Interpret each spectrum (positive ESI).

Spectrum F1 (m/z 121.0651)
VERY STRONG (50-100%): 93.0704 [C7H9+ (loss of CO)], 121.0649 [precursor]. STRONG (20-50%): 91.0547 [C7H7+ (loss of CH2O)], 103.0546 [C8H7+ (loss of H2O)]. MEDIUM (5-20%): 79.0547 [C6H7+ (loss of C2H2O)], 94.0655, 95.0495 [C6H7O+ (loss of C2H2)], 105.0451, 105.0701. WEAK (0-5%): 53.0394, 55.0187, 56.0504, 56.9655, 65.0392, 79.0219, 88.0237, 93.0452, 94.0735, 104.0580, 104.0706, 106.0653, 112.8616, 115.8904.
Result: Ion formula C8H9O+; adduct and structure open. Confidence 1.00. Retention 6.1 min.

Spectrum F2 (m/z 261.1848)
VERY STRONG (50-100%): 99.0445 [C5H7O2+]. MEDIUM (5-20%): 71.0499 [C4H7O+], 74.0606, 89.0603, 100.0479, 116.1073, 123.1171 [C9H15+], 133.0864, 185.1328 [C14H17+ (loss of C3H8O2)], 203.1429 [C14H19O+ (loss of C3H6O)], 243.1736 [C17H23O+ (loss of H2O)]. WEAK (0-5%): 56.0503, 58.0659, 72.0815, 81.0341 [C5H5O+], 81.0704, 83.0497, 85.0657, 90.9774, 98.0969, 101.0602, 105.0700, 107.0860, 121.1015, 127.0757 [C7H11O2+], 129.0707, 143.0851, 147.1169, 155.1069, 161.1319, 169.1017, 173.1324, 183.0806, 183.1165 [C14H15+ (loss of C3H10O2)], 187.1112, 225.1638.
Result: Ion formula C17H25O2+; adduct and structure open. Confidence 0.99. Retention 5.8 min.

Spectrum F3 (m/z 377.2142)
VERY STRONG (50-100%): 177.0882 [C7H9N6+], 207.0988 [C8H11N6O+]. STRONG (20-50%): 100.1125, 163.0726 [C6H7N6+]. MEDIUM (5-20%): 59.0611, 109.1014 [C8H13+], 178.0911, 208.1012, 239.1239 [C8H19N2O6+], 343.1527. WEAK (0-5%): 69.0343, 89.0601, 95.0498 [C6H7O+], 95.0858 [C7H11+], 99.0445 [C5H7O2+], 107.0858 [C8H11+], 109.0650 [C7H9O+], 119.0857 [C9H11+], 121.0652 [C8H9O+], 123.0807 [C8H11O+], 125.0601, 135.0805 [C9H11O+], 145.1014, 151.0753, 163.1116, 165.0909, 173.0961, 201.1287, 253.1399 [C9H21N2O6+], 283.1515 [C11H19N6O3+ (loss of C3H10O3)], 299.1623, 315.1575, 325.1800, 359.1444, 359.1827, 361.1638.
Result: Level 3: C14H28N6O6 | [M+H]+ | COCN(COC)c1nc(N(CO)COC)nc(N(COC)COC)n1 or isomer. Retention 6.4 min.

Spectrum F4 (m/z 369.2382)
VERY STRONG (50-100%): 172.1330 [C9H18NO2+]. MEDIUM (5-20%): 59.0500 [C3H7O+], 59.0613 [C2H7N2+], 72.0815 [C4H10N+], 98.0967 [C6H12N+], 100.1125 [C6H14N+], 103.0756 [C5H11O2+], 170.1175 [C9H16NO2+], 173.1364, 295.2007 [C16H27N2O3+ (loss of C3H6O2)]. WEAK (0-5%): 71.0499, 81.0705, 83.0497, 85.0655, 89.0602, 97.0652, 99.0445 [C5H7O2+], 107.0860, 109.0651, 109.1013, 121.0649, 121.1014, 123.0804, 127.0752, 137.0955, 139.0751, 147.0800, 149.0960, 165.0906, 269.1514, 287.1629, 289.1447, 317.1728, 333.1689, 335.1495, 369.2370 [precursor].
Result: [M+H]+ of C19H32N2O5: Perindopril, CCCC(NC(C)C(=O)N1C(C(=O)O)CC2CCCCC21)C(=O)OCC, or an isomer much like it. Class: Carboxylic acids and derivatives. Confidence 0.95. Retention 6.3 min.
Ranked candidates for C19H32N2O5 [M+H]+: 0.13 Perindopril, CCCC(NC(C)C(=O)N1C(C(=O)O)CC2CCCCC21)C(=O)OCC; 0.87 other

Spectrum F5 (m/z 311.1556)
VERY STRONG (50-100%): 109.0451 [C7H6F+]. STRONG (20-50%): 223.1115 [C16H15O+ (loss of C3H5FN2)], 262.1025 [C18H13FN+ (loss of CH7NO)]. MEDIUM (5-20%): 89.0603, 110.0484, 116.0497, 234.0713 [C16H9FN+ (loss of C3H11NO)], 241.1221, 263.1060, 293.1447 [C19H18FN2+ (loss of H2O)], 293.1901, 311.1563 [precursor]. WEAK (0-5%): 55.0551, 57.0708, 71.0863, 95.0859, 99.0447, 100.1126, 101.0966, 107.0858, 109.1018, 133.0859, 137.0599, 166.0653, 167.0702, 195.1177, 213.0912, 221.0642, 224.1156, 231.1374, 235.0744, 247.0793, 247.1331, 277.1437, 294.1479, 294.1940.
Result: [M+H]+ of C19H19FN2O: N-desmethyl-citalopram, CNCCCC1(c2ccc(F)cc2)OCc2cc(C#N)ccc21, or an isomer much like it. Confidence 0.98. Retention 6.5 min.
Ranked candidates for C19H19FN2O [M+H]+: 0.25 N-desmethyl-citalopram, CNCCCC1(c2ccc(F)cc2)OCc2cc(C#N)ccc21; 0.06 [C-]#[N+]c1ccc2c(c1)COC2(CCCNC)c1ccc(F)cc1; 0.69 other

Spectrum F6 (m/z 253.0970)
VERY STRONG (50-100%): 180.0807 [C13H10N+ (loss of C2H3NO2)], 210.0913 [C14H12NO+ (loss of HNCO)]. MEDIUM (5-20%): 81.0706, 93.0706 [C7H9+], 95.0861, 99.0444 [C5H7O2+], 104.1074, 107.0859, 133.1011, 147.1171, 167.0858 [C13H11+ (loss of C2H2N2O2)], 181.0841, 182.0966 [C13H12N+ (loss of C2HNO2)], 208.0758 [C14H10NO+ (loss of CH3NO)], 211.0945, 219.1377, 223.1330, 235.1329, 236.0698 [C15H10NO2+ (loss of NH3)], 253.0980 [precursor]. WEAK (0-5%): 59.0613, 83.0860, 85.0650, 105.0703, 109.1012, 119.0855, 121.1014, 123.0807, 125.0960, 153.0907, 175.1111, 177.1272, 189.1277, 217.1221, 235.1698, 237.1489.
Result: Ion C15H13N2O2+, likely [M+H]+ of C15H12N2O2; structure open. Confidence 0.98. Retention 6.3 min.
Ranked candidates for C15H12N2O2 [M+H]+: 0.17 Oxcarbazepine, NC(=O)N1c2ccccc2CC(=O)c2ccccc21; 0.07 Carbamazepine-10,11-epoxide, NC(=O)N1c2ccccc2C2OC2c2ccccc21; 0.03 NC(=O)N1C2=CC3OC3C=C2C=Cc2ccccc21; 0.73 other

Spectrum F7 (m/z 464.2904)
VERY STRONG (50-100%): 464.2906 [precursor]. MEDIUM (5-20%): 272.1645 [C17H22NO2+], 462.2744. WEAK (0-5%): 59.0612 [C2H7N2+], 100.1124 [C6H14N+], 123.0808 [C8H11O+], 145.1015 [C11H13+], 257.1642 [C16H21N2O+], 286.1915 [C17H24N3O+ (*CN1CCC(c2nc3ccccc3n2CCOCC)CC1)].
Result: Bilastine, CCOCCn1c(C2CCN(CCc3ccc(C(C)(C)C(=O)O)cc3)CC2)nc2ccccc21; C28H37N3O3, [M+H]+. No standard was run. Confidence 0.90. Retention 6.4 min.
Ranked candidates for C28H37N3O3 [M+H]+: 0.90 Bilastine, CCOCCn1c(C2CCN(CCc3ccc(C(C)(C)C(=O)O)cc3)CC2)nc2ccccc21; 0.05 CCOCCn1c(C2CCN(CCc3cccc(C(C)(C)C(=O)O)c3)CC2)nc2ccccc21; 0.05 other

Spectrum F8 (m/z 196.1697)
VERY STRONG (50-100%): 83.0862 [C6H11+], 126.0914 [C7H12NO+ (loss of C5H10)]. STRONG (20-50%): 55.0549 [C4H7+]. MEDIUM (5-20%): 57.0707 [C4H9+], 67.0548 [C5H7+], 69.0706 [C5H9+], 81.0703 [C6H9+], 84.0895, 91.0549 [C7H7+], 93.0704 [C7H9+], 95.0859 [C7H11+], 96.0890, 97.0653 [C6H9O+ (loss of C6H13N)], 97.1015 [C7H13+ (loss of C5H9NO)], 109.1015 [C8H13+ (loss of C4H9NO)], 114.0913 [C6H12NO+ (loss of C6H10)], 125.0031, 127.0953, 135.1171 [C10H15+ (loss of C2H7NO)], 139.1116 [C9H15O+ (loss of C3H7N)], 141.0005, 158.0031. WEAK (0-5%): 79.0547 [C6H7+], 84.0445 [C4H6NO+], 107.0855 [C8H11+ (loss of C4H11NO)], 190.1054.
Result: Ion formula C12H22NO+; adduct and structure open. Confidence 0.99. Retention 6.5 min.

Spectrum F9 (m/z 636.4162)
VERY STRONG (50-100%): 89.0602 [C4H9O2+], 133.0860 [C6H13O3+]. MEDIUM (5-20%): 73.0291 [C3H5O2+], 81.0705 [C6H9+], 87.0446 [C4H7O2+], 99.0808 [C6H11O+], 143.1069 [C8H15O2+], 177.1123 [C8H17O4+]. WEAK (0-5%): 59.0500, 69.0705, 71.0497, 73.0655, 83.0862, 85.0655, 90.0637, 100.1125, 103.0759, 107.0708, 113.0966, 131.0704, 134.0893, 151.0966, 175.0966, 179.1169, 187.1336, 195.1220, 394.3722, 633.4796.
Result: Ion C28H62NO14+, likely [M+NH4]+ of C28H58O14; structure open. Confidence 0.97. Retention 5.9 min.

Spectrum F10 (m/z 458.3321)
VERY STRONG (50-100%): 57.0344 [C3H5O+], 59.0500 [C3H7O+], 75.0447 [C3H7O2+], 133.0860 [C6H13O3+]. STRONG (20-50%): 73.0291 [C3H5O2+], 115.0756 [C6H11O2+], 117.0912 [C6H13O2+]. MEDIUM (5-20%): 69.0707 [C5H9+], 73.0655 [C4H9O+], 89.0602 [C4H9O2+], 91.0394 [C3H7O3+], 97.0651 [C6H9O+], 99.0808 [C6H11O+], 100.1124, 113.0599 [C6H9O2+], 173.1171 [C9H17O3+], 190.0970, 191.1279 [C9H19O4+]. WEAK (0-5%): 55.0551 [C4H7+], 60.0533, 71.0499, 76.0482, 85.0651, 87.0447, 99.0444, 101.0967, 103.0394, 103.0757, 107.0859, 109.0651, 116.0791, 121.1015, 123.0806, 127.0755, 131.0704, 134.0894.
Result: Ion C21H48NO9+, likely [M+NH4]+ of C21H44O9; structure open. Confidence 0.90. Retention 6.4 min.
Ranked candidates for C21H44O9 [M+NH4]+: 0.18 CC(O)COC(C)COCC(COCC(C)OCC(C)O)OCC(C)OCC(C)O; 0.11 CC(CO)OCC(C)OCC(C)OCC(C)OCC(C)OCC(C)OCC(O)CO; 0.71 other

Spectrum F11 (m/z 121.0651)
VERY STRONG (50-100%): 93.0704 [C7H9+ (loss of CO)], 121.0650 [precursor]. STRONG (20-50%): 91.0547 [C7H7+ (loss of CH2O)], 103.0546 [C8H7+ (loss of H2O)]. MEDIUM (5-20%): 94.0656, 95.0496 [C6H7O+ (loss of C2H2)], 105.0703. WEAK (0-5%): 53.0395 [C4H5+ (loss of C4H4O)], 56.0503, 56.9656, 57.0342, 62.0810, 65.0394, 74.0604, 79.0183 [C5H3O+ (loss of C3H6)], 79.0223, 79.0548, 88.0239, 93.0451, 94.0735, 96.0528, 104.0581, 104.0710, 105.0450, 106.0658.
Result: Ion formula C8H9O+; adduct and structure open. Confidence 1.00. Retention 6.5 min.

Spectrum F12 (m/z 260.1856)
VERY STRONG (50-100%): 225.1482 [C13H21O3+ (loss of H2O + NH3)]. STRONG (20-50%): 99.0445 [C5H7O2+], 147.1169 [C11H15+], 165.1275 [C11H17O+ (loss of C2H9NO3)], 207.1382 [C13H19O2+ (loss of 2 H2O + NH3)]. MEDIUM (5-20%): 69.0341 [C4H5O+], 81.0703 [C6H9+], 83.0496 [C5H7O+], 93.0703 [C7H9+], 95.0860 [C7H11+], 97.1019 [C7H13+], 101.0602 [C5H9O2+], 105.0702 [C8H9+], 107.0851 [C8H11+], 111.0442 [C6H7O2+], 111.0807 [C7H11O+], 113.0601 [C6H9O2+], 121.0650 [C8H9O+], 121.1012 [C9H13+], 123.0805 [C8H11O+], 123.1173 [C9H15+], 129.0550 [C6H9O3+], 133.1016 [C10H13+], 139.0750 [C8H11O2+], 155.1063 [C9H15O2+], 157.1007 [C12H13+], 159.0805, 179.1425 [C12H19O+ (loss of CH7NO3)], 189.1276 [C13H17O+ (loss of H9NO3)], 190.9532, 201.0911, 208.1415, 215.1066, 215.1446, 218.1521, 226.1522.
Result: Ion C13H26NO4+, likely [M+NH4]+ of C13H22O4; structure open. Confidence 0.99. Retention 6.4 min.

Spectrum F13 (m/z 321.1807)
VERY STRONG (50-100%): 141.0698 [C11H9+], 150.0913 [C9H12NO+], 168.1019 [C9H14NO2+]. STRONG (20-50%): 100.1125 [C6H14N+], 108.0811 [C7H10N+], 126.0915 [C7H12NO+], 136.0757 [C8H10NO+], 178.0862 [C10H12NO2+]. MEDIUM (5-20%): 83.0861 [C6H11+], 154.0860 [C8H12NO2+], 169.1054, 196.0966 [C10H14NO3+], 233.1643 [C14H21N2O+ (loss of C3H4O3)], 275.1755 [C16H23N2O2+ (loss of CH2O2)], 303.1685. WEAK (0-5%): 55.0551 [C4H7+], 69.0707, 86.0607, 95.0859, 99.0446, 119.0856, 123.0805, 127.0947, 134.0967, 137.0790, 145.1014, 151.0947, 151.1122, 179.0896, 197.0995, 221.1286, 235.1072 [C12H15N2O3+ (loss of C5H10O)], 243.1373, 261.1589, 285.1520, 293.1872.
Result: Ion C17H25N2O4+, likely [M+H]+ of C17H24N2O4; structure open. Confidence 0.88. Retention 6.5 min.

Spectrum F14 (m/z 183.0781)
VERY STRONG (50-100%): 98.9846 [H4O4P+ (loss of C6H12)], 127.0155 [C2H8O4P+ (loss of C4H8)]. STRONG (20-50%): 113.9639, 131.9742. MEDIUM (5-20%): 72.9378, 141.9586, 142.1225, 142.1589, 155.0468 [C4H12O4P+ (loss of C2H4)], 159.9691. WEAK (0-5%): 56.9430, 57.0706, 71.0499, 81.0704, 83.0860, 90.9483, 93.0703, 95.0496, 95.0860, 99.0446, 107.0860, 116.9949, 121.1015, 123.0804, 123.1170, 125.0965, 126.1277, 136.0755, 137.0962, 154.9906, 164.0704, 165.0911, 183.0782 [precursor].
Result: Triethyl phosphate, CCOP(=O)(OCC)OCC; C6H15O4P, [M+H]+. No standard was run. Confidence 0.95. Retention 5.9 min.
Ranked candidates for C6H15O4P [M+H]+: 0.95 Triethyl phosphate, CCOP(=O)(OCC)OCC; 0.05 other

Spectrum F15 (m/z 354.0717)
VERY STRONG (50-100%): 110.0604, 138.0549 [C7H8NO2+], 170.0270 [C7H8NO2S+]. STRONG (20-50%): 126.0551 [C6H8NO2+], 185.0519, 354.0714 [precursor]. MEDIUM (5-20%): 139.0595, 156.0655, 253.0792, 321.0911 [C15H13F2N3O3+•]. WEAK (0-5%): 59.0611, 84.0813, 89.0604, 100.1124, 108.0447, 111.0636, 113.0601, 127.0583, 171.0304, 186.0560, 210.0367, 221.1069, 254.0827, 306.0675, 319.1562, 320.0849 [C15H12F2N3O3+ (loss of H2S)], 322.0959.
Result: [M+H]+ of C15H13F2N3O3S. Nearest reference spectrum 4'-O-Demethyl pantoprazole sulfide, COc1c(CSc2nc3ccc(OC(F)F)cc3[nH]2)[nH]ccc1=O; the fit is partial, so an isomer is as likely. Retention 6.6 min.

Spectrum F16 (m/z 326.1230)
VERY STRONG (50-100%): 149.0233 [C8H5O3+]. STRONG (20-50%): 71.0499 [C4H7O+]. MEDIUM (5-20%): 73.0291 [C3H5O2+], 98.9846, 150.0264, 221.0442 [C11H9O5+]. WEAK (0-5%): 57.0708, 59.0611, 69.0706, 81.0704, 83.0498, 89.0602, 91.0395, 95.0493, 99.0444, 100.1125, 107.0861, 109.0652, 109.1013, 111.0806, 121.0652, 121.1013, 125.0599, 125.0962, 137.0958, 167.0341, 211.1118, 245.1538, 247.1327, 249.1495, 273.1484, 291.1225, 291.1591, 309.1330.
Result: Ion C15H20NO7+, likely [M+NH4]+ of C15H16O7; structure open. Confidence 0.98. Retention 6.6 min.

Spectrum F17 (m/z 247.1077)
VERY STRONG (50-100%): 247.1082 [precursor]. STRONG (20-50%): 229.0976 [C13H13N2O2+ (loss of H2O)]. WEAK (0-5%): 57.0345, 69.0708, 72.0809, 74.8809, 83.0861, 85.0652, 95.0861, 130.9083, 133.1016, 159.0814 [C11H11O+ (loss of C2H4N2O2)], 167.1068, 186.0800, 187.1120, 189.0918 [C12H13O2+ (loss of CH2N2O)], 191.0708, 201.1271, 229.1194, 230.1008.
Result: Ion formula C13H15N2O3+; adduct and structure open. Confidence 1.00. Retention 6.0 min.

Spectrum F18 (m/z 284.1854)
VERY STRONG (50-100%): 171.1173 [C13H15+], 173.0967 [C12H13O+], 191.1066 [C12H15O2+ (loss of C3H11NO2)], 231.1379 [C15H19O2+ (loss of 2 H2O + NH3)]. STRONG (20-50%): 69.0706 [C5H9+], 85.0656 [C5H9O+], 89.0602, 93.0704 [C7H9+], 95.0860 [C7H11+], 99.0445 [C5H7O2+], 107.0857 [C8H11+], 109.0651 [C7H9O+], 109.1015 [C8H13+], 145.1013 [C11H13+], 189.1274 [C13H17O+ (loss of C2H9NO3)], 203.1432 [C14H19O+ (loss of CH7NO3)], 213.1277 [C15H17O+ (loss of H9NO3)], 249.1498. MEDIUM (5-20%): 71.0499 [C4H7O+], 81.0705 [C6H9+], 95.0495 [C6H7O+], 97.0651 [C6H9O+], 105.0702 [C8H9+], 111.0808 [C7H11O+], 119.0855 [C9H11+], 121.1013 [C9H13+], 123.0804 [C8H11O+], 131.0856 [C10H11+], 147.1175 [C11H15+], 151.1118 [C10H15O+], 159.1169 [C12H15+], 161.0959, 173.1332 [C13H17+], 185.1323 [C14H17+ (loss of CH9NO4)], 195.1169 [C15H15+ (loss of H11NO4)], 267.1402.
Result: Ion C15H26NO4+, likely [M+NH4]+ of C15H22O4; structure open. Confidence 0.96. Retention 6.5 min.

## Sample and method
Species named by the depositors: Water
Study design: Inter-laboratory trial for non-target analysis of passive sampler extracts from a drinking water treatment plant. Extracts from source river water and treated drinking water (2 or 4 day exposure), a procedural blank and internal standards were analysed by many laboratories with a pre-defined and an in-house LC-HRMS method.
Method: in-house method, reversed-phase LC-HRMS
Material: river water passive sampler extract
Keywords: Network
